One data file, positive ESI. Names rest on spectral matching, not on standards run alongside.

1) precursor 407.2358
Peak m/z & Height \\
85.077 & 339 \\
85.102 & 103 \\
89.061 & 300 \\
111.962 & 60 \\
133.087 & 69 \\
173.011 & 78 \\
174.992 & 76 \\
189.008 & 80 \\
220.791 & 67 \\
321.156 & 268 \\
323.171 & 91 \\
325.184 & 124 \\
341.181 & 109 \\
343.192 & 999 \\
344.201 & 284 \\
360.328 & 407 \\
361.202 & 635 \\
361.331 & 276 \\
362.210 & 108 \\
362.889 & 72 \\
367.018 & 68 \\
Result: No annotation. RT = 6.0 min

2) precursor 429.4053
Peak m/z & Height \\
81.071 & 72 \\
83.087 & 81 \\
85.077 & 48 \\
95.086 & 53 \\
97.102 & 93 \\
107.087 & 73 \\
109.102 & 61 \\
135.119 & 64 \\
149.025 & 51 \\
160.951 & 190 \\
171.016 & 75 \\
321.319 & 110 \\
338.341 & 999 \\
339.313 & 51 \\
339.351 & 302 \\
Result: Not annotated. RT = 6.0 min

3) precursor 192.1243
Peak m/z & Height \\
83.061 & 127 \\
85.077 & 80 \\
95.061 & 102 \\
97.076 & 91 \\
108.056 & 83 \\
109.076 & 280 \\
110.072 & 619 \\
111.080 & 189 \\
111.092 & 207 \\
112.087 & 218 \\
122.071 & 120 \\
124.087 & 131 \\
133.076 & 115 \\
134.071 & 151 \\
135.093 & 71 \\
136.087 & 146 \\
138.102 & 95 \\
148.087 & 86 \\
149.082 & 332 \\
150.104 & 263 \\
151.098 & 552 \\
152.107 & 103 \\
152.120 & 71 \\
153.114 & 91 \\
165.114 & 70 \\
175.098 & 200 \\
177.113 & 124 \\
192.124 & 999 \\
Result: Ion formula C9H14N5+; adduct and structure open. RT = 6.0 min.
Peak assignments: 83.061 C4H7N2+; 85.077 C4H9N2+; 95.061 C5H7N2+ loss of C4H7N3; 97.076 C5H9N2+ loss of C4H5N3; 108.056 C5H6N3+ loss of C4H8N2; 109.076 C6H9N2+ loss of C3H5N3; 110.072 C5H8N3+ loss of C4H6N2; 111.092 C6H11N2+ loss of C3H3N3; 112.087 C5H10N3+ loss of C4H4N2; 122.071 C6H8N3+ loss of C3H6N2; 124.087 C6H10N3+ loss of C3H4N2; 133.076 C8H9N2+ loss of CH5N3; 134.071 C7H8N3+ loss of C2H6N2; 136.087 C7H10N3+ loss of C2H4N2; 138.102 C7H12N3+ loss of C2H2N2; 148.087 C8H10N3+ loss of CH4N2; 149.082 C7H9N4+ loss of C2H5N; 151.098 C7H11N4+ loss of C2H3N; 152.107 C7H12N4+•; 153.114 C7H13N4+ loss of C2HN; 165.114 C8H13N4+ loss of HCN; 175.098 C9H11N4+ loss of NH3; 192.124 C9H14N5+ precursor

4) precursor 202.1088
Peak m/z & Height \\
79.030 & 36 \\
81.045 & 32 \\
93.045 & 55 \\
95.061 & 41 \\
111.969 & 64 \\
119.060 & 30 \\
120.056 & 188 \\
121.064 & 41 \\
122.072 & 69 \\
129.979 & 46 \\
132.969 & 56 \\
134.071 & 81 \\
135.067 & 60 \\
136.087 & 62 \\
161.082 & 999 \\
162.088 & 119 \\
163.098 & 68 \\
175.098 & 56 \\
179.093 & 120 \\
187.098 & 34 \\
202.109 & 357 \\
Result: Ion formula C10H12N5+; adduct and structure open. RT = 6.0 min.
Peak assignments: 93.045 C5H5N2+; 95.061 C5H7N2+; 120.056 C6H6N3+ loss of C4H6N2; 122.072 C6H8N3+ loss of C4H4N2; 134.071 C7H8N3+ loss of C3H4N2; 135.067 C6H7N4+ loss of C4H5N; 136.087 C7H10N3+ loss of C3H2N2; 161.082 C8H9N4+ loss of C2H3N; 163.098 C8H11N4+ loss of C2HN; 175.098 C9H11N4+ loss of HCN; 202.109 C10H12N5+ precursor

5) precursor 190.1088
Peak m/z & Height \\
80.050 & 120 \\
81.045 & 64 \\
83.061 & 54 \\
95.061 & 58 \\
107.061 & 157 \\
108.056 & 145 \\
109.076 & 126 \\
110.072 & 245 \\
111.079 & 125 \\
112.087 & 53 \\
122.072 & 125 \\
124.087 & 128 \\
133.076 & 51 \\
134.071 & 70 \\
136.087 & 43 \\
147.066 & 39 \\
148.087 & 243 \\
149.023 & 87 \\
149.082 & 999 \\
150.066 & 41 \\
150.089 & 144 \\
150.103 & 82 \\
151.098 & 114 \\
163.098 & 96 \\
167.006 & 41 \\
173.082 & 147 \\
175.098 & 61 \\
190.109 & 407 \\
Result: Ion formula C9H12N5+; adduct and structure open. RT = 6.0 min.
Peak assignments: 80.050 C5H6N+; 81.045 C4H5N2+; 83.061 C4H7N2+; 95.061 C5H7N2+ loss of C4H5N3; 107.061 C6H7N2+ loss of C3H5N3; 108.056 C5H6N3+ loss of C4H6N2; 109.076 C6H9N2+ loss of C3H3N3; 110.072 C5H8N3+ loss of C4H4N2; 112.087 C5H10N3+ loss of C4H2N2; 122.072 C6H8N3+ loss of C3H4N2; 124.087 C6H10N3+ loss of C3H2N2; 133.076 C8H9N2+ loss of CH3N3; 134.071 C7H8N3+ loss of C2H4N2; 136.087 C7H10N3+ loss of C2H2N2; 148.087 C8H10N3+ loss of CH2N2; 149.082 C7H9N4+ loss of C2H3N; 150.103 C8H12N3+ loss of CN2; 151.098 C7H11N4+ loss of C2HN; 163.098 C8H11N4+ loss of HCN; 173.082 C9H9N4+ loss of NH3; 190.109 C9H12N5+ precursor

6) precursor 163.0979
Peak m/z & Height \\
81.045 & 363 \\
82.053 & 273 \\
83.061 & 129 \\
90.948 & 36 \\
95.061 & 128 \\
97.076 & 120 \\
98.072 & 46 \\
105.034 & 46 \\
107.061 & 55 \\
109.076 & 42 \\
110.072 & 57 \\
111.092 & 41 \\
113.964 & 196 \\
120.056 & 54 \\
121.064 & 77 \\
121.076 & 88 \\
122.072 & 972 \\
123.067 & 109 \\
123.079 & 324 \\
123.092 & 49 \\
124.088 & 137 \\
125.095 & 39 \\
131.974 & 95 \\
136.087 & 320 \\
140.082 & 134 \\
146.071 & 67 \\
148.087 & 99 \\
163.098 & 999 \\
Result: Ion formula C8H11N4+; adduct and structure open. RT = 6.0 min.
Peak assignments: 81.045 C4H5N2+ loss of C4H6N2; 83.061 C4H7N2+ loss of C4H4N2; 95.061 C5H7N2+ loss of C3H4N2; 97.076 C5H9N2+ loss of C3H2N2; 98.072 C4H8N3+ loss of C4H3N; 107.061 C6H7N2+ loss of C2H4N2; 109.076 C6H9N2+ loss of C2H2N2; 110.072 C5H8N3+ loss of C3H3N; 120.056 C6H6N3+ loss of C2H5N; 121.076 C7H9N2+ loss of CH2N2; 122.072 C6H8N3+ loss of C2H3N; 123.067 C5H7N4+ loss of C3H4; 123.079 C6H9N3+•; 123.092 C7H11N2+ loss of CN2; 124.088 C6H10N3+ loss of C2HN; 136.087 C7H10N3+ loss of HCN; 146.071 C8H8N3+ loss of NH3; 163.098 C8H11N4+ precursor

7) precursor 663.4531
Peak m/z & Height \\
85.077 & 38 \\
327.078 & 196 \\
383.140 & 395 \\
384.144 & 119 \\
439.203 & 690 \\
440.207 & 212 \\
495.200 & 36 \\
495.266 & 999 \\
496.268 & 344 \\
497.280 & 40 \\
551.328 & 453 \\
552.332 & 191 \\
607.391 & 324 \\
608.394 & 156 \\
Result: Tris(2,4-di-tert-butylphenyl)phosphate, C42H63O4P, [M+H]+, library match (level 2). SMILES CC(C)(C)c1ccc(OP(=O)(Oc2ccc(C(C)(C)C)cc2C(C)(C)C)Oc2ccc(C(C)(C)C)cc2C(C)(C)C)c(C(C)(C)C)c1 Stereochemistry is not determined. Belongs to Organic phosphoric acids and derivatives. RT = 6.0 min.
Peak assignments: 327.078 C18H16O4P+; 439.203 C26H32O4P+; 495.266 C30H40O4P+; 551.328 C34H48O4P+

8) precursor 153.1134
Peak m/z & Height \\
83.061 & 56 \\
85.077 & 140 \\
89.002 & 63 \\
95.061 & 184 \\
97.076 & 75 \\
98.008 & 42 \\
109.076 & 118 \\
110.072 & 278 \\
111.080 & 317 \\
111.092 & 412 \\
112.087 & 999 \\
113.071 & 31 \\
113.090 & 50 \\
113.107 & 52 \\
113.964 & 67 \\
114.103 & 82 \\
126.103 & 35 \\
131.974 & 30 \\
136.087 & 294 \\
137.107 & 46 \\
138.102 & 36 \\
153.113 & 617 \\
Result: Ion formula C7H13N4+; adduct and structure open. RT = 6.0 min.
Peak assignments: 83.061 C4H7N2+ loss of C3H6N2; 85.077 C4H9N2+ loss of C3H4N2; 95.061 C5H7N2+ loss of C2H6N2; 97.076 C5H9N2+ loss of C2H4N2; 109.076 C6H9N2+ loss of CH4N2; 110.072 C5H8N3+ loss of C2H5N; 111.092 C6H11N2+ loss of CH2N2; 112.087 C5H10N3+ loss of C2H3N; 113.107 C6H13N2+ loss of CN2; 114.103 C5H12N3+ loss of C2HN; 136.087 C7H10N3+ loss of NH3; 153.113 C7H13N4+ precursor

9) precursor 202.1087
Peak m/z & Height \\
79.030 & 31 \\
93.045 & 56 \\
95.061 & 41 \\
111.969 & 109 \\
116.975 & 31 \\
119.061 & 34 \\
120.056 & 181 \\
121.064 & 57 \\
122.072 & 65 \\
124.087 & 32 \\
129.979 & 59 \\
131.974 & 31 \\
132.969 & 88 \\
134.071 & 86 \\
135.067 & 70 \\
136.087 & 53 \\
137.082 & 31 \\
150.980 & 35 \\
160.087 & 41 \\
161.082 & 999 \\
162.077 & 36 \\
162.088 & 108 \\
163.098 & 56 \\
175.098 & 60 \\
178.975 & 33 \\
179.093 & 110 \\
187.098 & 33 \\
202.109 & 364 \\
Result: Ion formula C10H12N5+; adduct and structure open. RT = 6.1 min.
Peak assignments: 93.045 C5H5N2+; 95.061 C5H7N2+; 120.056 C6H6N3+ loss of C4H6N2; 122.072 C6H8N3+ loss of C4H4N2; 134.071 C7H8N3+ loss of C3H4N2; 135.067 C6H7N4+ loss of C4H5N; 136.087 C7H10N3+ loss of C3H2N2; 160.087 C9H10N3+ loss of CH2N2; 161.082 C8H9N4+ loss of C2H3N; 163.098 C8H11N4+ loss of C2HN; 175.098 C9H11N4+ loss of HCN; 202.109 C10H12N5+ precursor

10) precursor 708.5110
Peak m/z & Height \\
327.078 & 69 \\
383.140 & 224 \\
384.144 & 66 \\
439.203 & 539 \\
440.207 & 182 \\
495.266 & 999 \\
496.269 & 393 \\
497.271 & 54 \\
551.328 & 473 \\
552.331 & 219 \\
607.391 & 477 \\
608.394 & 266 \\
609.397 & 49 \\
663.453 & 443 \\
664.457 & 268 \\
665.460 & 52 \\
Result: No confident match or formula. RT = 6.1 min

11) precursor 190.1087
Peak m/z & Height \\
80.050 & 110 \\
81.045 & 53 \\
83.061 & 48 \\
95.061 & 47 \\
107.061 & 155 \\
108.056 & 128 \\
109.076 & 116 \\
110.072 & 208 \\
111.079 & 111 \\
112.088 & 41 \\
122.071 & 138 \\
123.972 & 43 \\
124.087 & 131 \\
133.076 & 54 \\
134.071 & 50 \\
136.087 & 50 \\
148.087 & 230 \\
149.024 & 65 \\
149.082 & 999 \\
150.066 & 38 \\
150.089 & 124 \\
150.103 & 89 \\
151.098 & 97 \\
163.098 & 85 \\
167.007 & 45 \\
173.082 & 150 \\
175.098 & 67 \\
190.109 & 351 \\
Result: Ion formula C9H12N5+; adduct and structure open. RT = 6.1 min.
Peak assignments: 80.050 C5H6N+; 81.045 C4H5N2+; 83.061 C4H7N2+; 95.061 C5H7N2+ loss of C4H5N3; 107.061 C6H7N2+ loss of C3H5N3; 108.056 C5H6N3+ loss of C4H6N2; 109.076 C6H9N2+ loss of C3H3N3; 110.072 C5H8N3+ loss of C4H4N2; 112.088 C5H10N3+ loss of C4H2N2; 122.071 C6H8N3+ loss of C3H4N2; 124.087 C6H10N3+ loss of C3H2N2; 133.076 C8H9N2+ loss of CH3N3; 134.071 C7H8N3+ loss of C2H4N2; 136.087 C7H10N3+ loss of C2H2N2; 148.087 C8H10N3+ loss of CH2N2; 149.082 C7H9N4+ loss of C2H3N; 150.103 C8H12N3+ loss of CN2; 151.098 C7H11N4+ loss of C2HN; 163.098 C8H11N4+ loss of HCN; 173.082 C9H9N4+ loss of NH3; 190.109 C9H12N5+ precursor

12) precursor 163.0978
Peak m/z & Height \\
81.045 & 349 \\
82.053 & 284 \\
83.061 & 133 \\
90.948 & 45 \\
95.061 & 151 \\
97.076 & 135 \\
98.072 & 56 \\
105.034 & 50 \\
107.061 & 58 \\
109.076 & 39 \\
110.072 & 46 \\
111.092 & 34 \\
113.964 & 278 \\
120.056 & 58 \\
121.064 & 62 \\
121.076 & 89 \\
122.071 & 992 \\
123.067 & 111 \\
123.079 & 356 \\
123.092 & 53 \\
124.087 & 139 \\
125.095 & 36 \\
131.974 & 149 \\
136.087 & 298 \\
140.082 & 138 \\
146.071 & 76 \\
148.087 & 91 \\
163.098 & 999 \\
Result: Ion formula C8H11N4+; adduct and structure open. RT = 6.1 min.
Peak assignments: 81.045 C4H5N2+ loss of C4H6N2; 83.061 C4H7N2+ loss of C4H4N2; 95.061 C5H7N2+ loss of C3H4N2; 97.076 C5H9N2+ loss of C3H2N2; 98.072 C4H8N3+ loss of C4H3N; 107.061 C6H7N2+ loss of C2H4N2; 110.072 C5H8N3+ loss of C3H3N; 120.056 C6H6N3+ loss of C2H5N; 121.076 C7H9N2+ loss of CH2N2; 122.071 C6H8N3+ loss of C2H3N; 123.067 C5H7N4+ loss of C3H4; 123.079 C6H9N3+•; 123.092 C7H11N2+ loss of CN2; 124.087 C6H10N3+ loss of C2HN; 136.087 C7H10N3+ loss of HCN; 146.071 C8H8N3+ loss of NH3; 163.098 C8H11N4+ precursor

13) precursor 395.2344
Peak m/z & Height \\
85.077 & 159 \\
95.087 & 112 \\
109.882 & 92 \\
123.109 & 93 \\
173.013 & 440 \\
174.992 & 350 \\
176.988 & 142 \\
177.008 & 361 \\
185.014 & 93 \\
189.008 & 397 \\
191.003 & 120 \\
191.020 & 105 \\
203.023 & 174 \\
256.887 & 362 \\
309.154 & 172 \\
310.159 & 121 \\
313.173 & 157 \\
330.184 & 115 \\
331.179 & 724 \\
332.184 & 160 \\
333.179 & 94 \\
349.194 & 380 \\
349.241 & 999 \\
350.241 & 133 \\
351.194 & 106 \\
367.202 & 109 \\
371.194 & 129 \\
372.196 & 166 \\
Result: Not annotated. RT = 6.2 min

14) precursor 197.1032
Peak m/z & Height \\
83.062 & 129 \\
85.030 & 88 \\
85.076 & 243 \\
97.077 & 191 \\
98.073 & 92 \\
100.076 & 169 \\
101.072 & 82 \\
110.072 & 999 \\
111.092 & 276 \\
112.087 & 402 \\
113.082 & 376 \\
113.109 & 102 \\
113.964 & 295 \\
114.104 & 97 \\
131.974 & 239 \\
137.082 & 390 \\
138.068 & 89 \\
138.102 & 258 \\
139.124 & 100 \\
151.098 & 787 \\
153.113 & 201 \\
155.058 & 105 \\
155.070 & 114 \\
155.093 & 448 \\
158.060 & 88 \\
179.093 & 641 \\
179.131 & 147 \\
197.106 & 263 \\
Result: Ion C8H13N4O2+, likely [M+H]+ of C8H12N4O2; structure open. RT = 6.2 min.
Peak assignments: 85.076 C4H9N2+; 97.077 C5H9N2+; 100.076 C5H10NO+ loss of C3H3N3O; 101.072 C4H9N2O+ loss of C4H4N2O; 110.072 C5H8N3+ loss of C3H5NO2; 111.092 C6H11N2+ loss of C2H2N2O2; 112.087 C5H10N3+ loss of C3H3NO2; 113.082 C4H9N4+ loss of C4H4O2; 137.082 C6H9N4+ loss of C2H4O2; 138.102 C7H12N3+ loss of CHNO2; 151.098 C7H11N4+ loss of CH2O2; 153.113 C7H13N4+ loss of CO2; 155.070 C6H9N3O2+•; 155.093 C6H11N4O+ loss of C2H2O; 179.093 C8H11N4O+ loss of H2O; 197.106 C8H13N4O2+ precursor
Candidates for C8H12N4O2 [M+H]+, with the chance of each: 2-acetamido-3-(1H-imidazol-5-yl)propanamide, CC(=O)NC(Cc1cnc[nH]1)C(N)=O (0.09); N-acetyl-2-amino-3-(1H-imidazol-5-yl)propanamide, CC(=O)NC(=O)C(N)Cc1cnc[nH]1 (0.06); CC(=N)NC(Cc1cnc[nH]1)C(=O)O (in silico) (0.03); other (0.82)

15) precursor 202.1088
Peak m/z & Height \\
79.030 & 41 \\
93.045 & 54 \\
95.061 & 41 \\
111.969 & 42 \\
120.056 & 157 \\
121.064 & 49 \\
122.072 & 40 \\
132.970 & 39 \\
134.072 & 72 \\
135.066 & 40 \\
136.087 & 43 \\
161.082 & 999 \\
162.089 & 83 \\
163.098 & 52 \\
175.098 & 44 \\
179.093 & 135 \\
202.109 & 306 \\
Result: Ion formula C10H12N5+; adduct and structure open. RT = 6.2 min.
Peak assignments: 79.030 C4H3N2+; 93.045 C5H5N2+; 95.061 C5H7N2+; 120.056 C6H6N3+ loss of C4H6N2; 122.072 C6H8N3+ loss of C4H4N2; 134.072 C7H8N3+ loss of C3H4N2; 135.066 C6H7N4+ loss of C4H5N; 136.087 C7H10N3+ loss of C3H2N2; 161.082 C8H9N4+ loss of C2H3N; 163.098 C8H11N4+ loss of C2HN; 175.098 C9H11N4+ loss of HCN; 202.109 C10H12N5+ precursor

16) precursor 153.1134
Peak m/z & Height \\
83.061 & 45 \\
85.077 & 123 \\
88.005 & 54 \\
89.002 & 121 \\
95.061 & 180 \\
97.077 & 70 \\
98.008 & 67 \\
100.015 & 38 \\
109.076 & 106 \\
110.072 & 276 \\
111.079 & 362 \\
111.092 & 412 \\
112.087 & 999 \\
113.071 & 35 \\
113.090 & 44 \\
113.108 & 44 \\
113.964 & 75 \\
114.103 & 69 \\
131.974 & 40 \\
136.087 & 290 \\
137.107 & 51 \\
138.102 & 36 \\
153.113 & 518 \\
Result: Ion formula C7H13N4+; adduct and structure open. RT = 6.2 min.
Peak assignments: 83.061 C4H7N2+ loss of C3H6N2; 85.077 C4H9N2+ loss of C3H4N2; 95.061 C5H7N2+ loss of C2H6N2; 97.077 C5H9N2+ loss of C2H4N2; 109.076 C6H9N2+ loss of CH4N2; 110.072 C5H8N3+ loss of C2H5N; 111.092 C6H11N2+ loss of CH2N2; 112.087 C5H10N3+ loss of C2H3N; 113.108 C6H13N2+ loss of CN2; 114.103 C5H12N3+ loss of C2HN; 136.087 C7H10N3+ loss of NH3; 153.113 C7H13N4+ precursor

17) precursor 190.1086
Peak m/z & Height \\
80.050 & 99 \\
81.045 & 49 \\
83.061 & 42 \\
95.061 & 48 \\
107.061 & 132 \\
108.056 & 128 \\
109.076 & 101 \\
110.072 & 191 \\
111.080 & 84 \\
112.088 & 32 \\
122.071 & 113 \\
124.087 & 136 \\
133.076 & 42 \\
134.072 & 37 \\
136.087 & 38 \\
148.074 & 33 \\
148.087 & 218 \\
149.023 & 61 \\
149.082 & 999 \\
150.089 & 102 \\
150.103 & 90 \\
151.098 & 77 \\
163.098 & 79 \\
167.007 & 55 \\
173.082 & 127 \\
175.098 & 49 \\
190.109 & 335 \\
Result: Ion formula C9H12N5+; adduct and structure open. RT = 6.2 min.
Peak assignments: 80.050 C5H6N+; 81.045 C4H5N2+; 83.061 C4H7N2+; 95.061 C5H7N2+ loss of C4H5N3; 107.061 C6H7N2+ loss of C3H5N3; 108.056 C5H6N3+ loss of C4H6N2; 109.076 C6H9N2+ loss of C3H3N3; 110.072 C5H8N3+ loss of C4H4N2; 122.071 C6H8N3+ loss of C3H4N2; 124.087 C6H10N3+ loss of C3H2N2; 133.076 C8H9N2+ loss of CH3N3; 148.087 C8H10N3+ loss of CH2N2; 149.082 C7H9N4+ loss of C2H3N; 150.103 C8H12N3+ loss of CN2; 151.098 C7H11N4+ loss of C2HN; 163.098 C8H11N4+ loss of HCN; 173.082 C9H9N4+ loss of NH3; 190.109 C9H12N5+ precursor

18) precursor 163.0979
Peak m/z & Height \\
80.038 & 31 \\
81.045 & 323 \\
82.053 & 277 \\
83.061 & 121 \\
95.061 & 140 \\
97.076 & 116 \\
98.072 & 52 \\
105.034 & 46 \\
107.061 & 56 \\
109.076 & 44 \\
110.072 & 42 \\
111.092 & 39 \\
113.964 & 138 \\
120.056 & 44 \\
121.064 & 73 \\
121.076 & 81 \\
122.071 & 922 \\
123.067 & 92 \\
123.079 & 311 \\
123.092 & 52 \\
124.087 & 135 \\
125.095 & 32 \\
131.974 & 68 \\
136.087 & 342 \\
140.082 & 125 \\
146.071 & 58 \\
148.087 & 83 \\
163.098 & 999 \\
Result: Ion formula C8H11N4+; adduct and structure open. RT = 6.2 min.
Peak assignments: 81.045 C4H5N2+ loss of C4H6N2; 83.061 C4H7N2+ loss of C4H4N2; 95.061 C5H7N2+ loss of C3H4N2; 97.076 C5H9N2+ loss of C3H2N2; 98.072 C4H8N3+ loss of C4H3N; 107.061 C6H7N2+ loss of C2H4N2; 109.076 C6H9N2+ loss of C2H2N2; 110.072 C5H8N3+ loss of C3H3N; 120.056 C6H6N3+ loss of C2H5N; 121.076 C7H9N2+ loss of CH2N2; 122.071 C6H8N3+ loss of C2H3N; 123.067 C5H7N4+ loss of C3H4; 123.079 C6H9N3+•; 123.092 C7H11N2+ loss of CN2; 124.087 C6H10N3+ loss of C2HN; 136.087 C7H10N3+ loss of HCN; 146.071 C8H8N3+ loss of NH3; 163.098 C8H11N4+ precursor

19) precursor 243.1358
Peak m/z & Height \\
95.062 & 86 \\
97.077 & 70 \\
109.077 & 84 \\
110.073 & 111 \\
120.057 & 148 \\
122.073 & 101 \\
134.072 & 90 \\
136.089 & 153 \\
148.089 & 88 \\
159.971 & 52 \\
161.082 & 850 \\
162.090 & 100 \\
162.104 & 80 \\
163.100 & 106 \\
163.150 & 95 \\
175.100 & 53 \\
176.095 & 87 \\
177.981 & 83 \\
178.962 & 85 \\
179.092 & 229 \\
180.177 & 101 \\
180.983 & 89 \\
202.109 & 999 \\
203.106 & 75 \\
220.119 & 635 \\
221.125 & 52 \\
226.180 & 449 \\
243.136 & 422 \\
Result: Ion formula C12H15N6+; adduct and structure open. Another ion of the same compound would help confirm this. RT = 6.3 min.
Peak assignments: 95.062 C5H7N2+; 97.077 C5H9N2+; 109.077 C6H9N2+; 110.073 C5H8N3+; 134.072 C7H8N3+; 161.082 C8H9N4+ loss of C4H6N2; 162.090 C8H10N4+•; 162.104 C9H12N3+ loss of C3H3N3; 202.109 C10H12N5+ loss of C2H3N; 243.136 C12H15N6+ precursor

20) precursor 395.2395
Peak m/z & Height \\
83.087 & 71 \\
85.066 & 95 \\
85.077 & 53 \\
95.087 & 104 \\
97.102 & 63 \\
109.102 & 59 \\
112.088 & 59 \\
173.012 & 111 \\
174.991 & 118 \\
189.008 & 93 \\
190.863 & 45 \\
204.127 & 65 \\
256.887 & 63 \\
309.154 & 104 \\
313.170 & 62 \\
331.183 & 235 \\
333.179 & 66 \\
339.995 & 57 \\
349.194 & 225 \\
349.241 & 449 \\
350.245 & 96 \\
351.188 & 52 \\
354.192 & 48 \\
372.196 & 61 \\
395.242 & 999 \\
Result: Unknown. RT = 6.3 min

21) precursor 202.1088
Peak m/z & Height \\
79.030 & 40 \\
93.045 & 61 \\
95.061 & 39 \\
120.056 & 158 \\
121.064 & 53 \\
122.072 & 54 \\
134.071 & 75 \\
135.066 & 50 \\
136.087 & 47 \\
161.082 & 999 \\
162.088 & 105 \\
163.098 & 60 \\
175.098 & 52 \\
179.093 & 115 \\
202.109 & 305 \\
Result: Ion formula C10H12N5+; adduct and structure open. Co-elutes with scan 19, which gives this ion as a fragment: possibly formed in the source. RT = 6.3 min.
Peak assignments: 79.030 C4H3N2+; 93.045 C5H5N2+; 120.056 C6H6N3+ loss of C4H6N2; 122.072 C6H8N3+ loss of C4H4N2; 134.071 C7H8N3+ loss of C3H4N2; 135.066 C6H7N4+ loss of C4H5N; 136.087 C7H10N3+ loss of C3H2N2; 161.082 C8H9N4+ loss of C2H3N; 163.098 C8H11N4+ loss of C2HN; 175.098 C9H11N4+ loss of HCN; 202.109 C10H12N5+ precursor

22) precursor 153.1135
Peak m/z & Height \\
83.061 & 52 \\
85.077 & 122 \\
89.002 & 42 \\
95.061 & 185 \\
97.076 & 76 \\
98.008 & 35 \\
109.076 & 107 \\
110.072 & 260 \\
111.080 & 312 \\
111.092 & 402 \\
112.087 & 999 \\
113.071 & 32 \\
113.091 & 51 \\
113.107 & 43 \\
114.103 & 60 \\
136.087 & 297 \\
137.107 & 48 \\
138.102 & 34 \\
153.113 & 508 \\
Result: Ion formula C7H13N4+; adduct and structure open. RT = 6.3 min.
Peak assignments: 83.061 C4H7N2+ loss of C3H6N2; 85.077 C4H9N2+ loss of C3H4N2; 95.061 C5H7N2+ loss of C2H6N2; 97.076 C5H9N2+ loss of C2H4N2; 109.076 C6H9N2+ loss of CH4N2; 110.072 C5H8N3+ loss of C2H5N; 111.092 C6H11N2+ loss of CH2N2; 112.087 C5H10N3+ loss of C2H3N; 113.107 C6H13N2+ loss of CN2; 114.103 C5H12N3+ loss of C2HN; 136.087 C7H10N3+ loss of NH3; 153.113 C7H13N4+ precursor

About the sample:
MS platform: Q Exactive
Run type: blank
Study: MS Human Habitat Group 4
